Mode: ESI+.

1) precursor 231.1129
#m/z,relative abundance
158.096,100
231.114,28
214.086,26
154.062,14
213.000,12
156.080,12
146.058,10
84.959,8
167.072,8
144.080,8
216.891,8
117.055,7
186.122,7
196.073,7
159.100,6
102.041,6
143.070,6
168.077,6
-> Ion C13H15N2O2+, likely [M+H]+ of C13H14N2O2; structure open. (p = 0.93). RT = 130 s.
Annotated peaks: 156.080 = C11H10N+ (C2H5NO2 lost); 158.096 = C11H12N+ (C2H3NO2 lost); 214.086 = C13H12NO2+ (NH3 lost); 231.114 = C13H15N2O2+ (precursor)
Possible structures for C13H14N2O2 [M+H]+ (probability): Tetrahydroharman-3-carboxylic acid, CC1NC(C(=O)O)Cc2c1[nH]c1ccccc21 38%; CC1NC(C(=O)O)Cc2c[nH]c3cccc1c23 (in silico) 3%; something else 59%

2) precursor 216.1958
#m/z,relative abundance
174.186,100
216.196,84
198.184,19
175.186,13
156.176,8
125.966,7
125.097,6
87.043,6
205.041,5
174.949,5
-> Ion C12H26NO2+, likely [M+H]+ of C12H25NO2; structure open. Class: Carboxylic acids and derivatives. (p = 0.97). RT = 267 s.
Annotated peaks: 87.043 = C4H7O2+; 174.186 = C10H24NO+ (C2H2O lost); 198.184 = C12H24NO+ (H2O lost); 216.196 = C12H26NO2+ (precursor)
Possible structures for C12H25NO2 [M+H]+ (probability): CCCCCCCCN(CCO)C(C)=O (in silico) 20%; something else 80%

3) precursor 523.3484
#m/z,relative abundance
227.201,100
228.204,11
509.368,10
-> Ion C26H51O10+, likely [M+H]+ of C26H50O10; structure open. Class: Fatty Acyls. (p = 0.95). RT = 374 s.
Annotated peaks: 227.201 = C14H27O2+
Possible structures for C26H50O10 [M+H]+ (probability): polysorbate 20, CCCCCCCCCCCC(=O)OCCOCC(OCCO)C1OCC(OCCO)C1OCCO 36%; CCCCCCCCCCCC(=O)OCCOCCOCCOCCOCCOCCOCC(=O)O 19%; something else 45%

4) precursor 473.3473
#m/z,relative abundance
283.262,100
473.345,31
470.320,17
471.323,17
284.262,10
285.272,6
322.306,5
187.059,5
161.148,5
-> Ion formula C26H49O7+; adduct and structure open. Another ion of the same compound would help confirm this. (p = 0.92). RT = 450 s.
Annotated peaks: 187.059 = C8H11O5+; 283.262 = C18H35O2+; 473.345 = C26H49O7+ (precursor)

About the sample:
Organism: Homo sapiens
Instrument: maXis impact HD
Extract: 90% ethanol-water
Method: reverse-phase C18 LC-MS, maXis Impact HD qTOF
Material: stool (fecal swab)
Study: American Gut Phase 1 - Metabolomics
Accession: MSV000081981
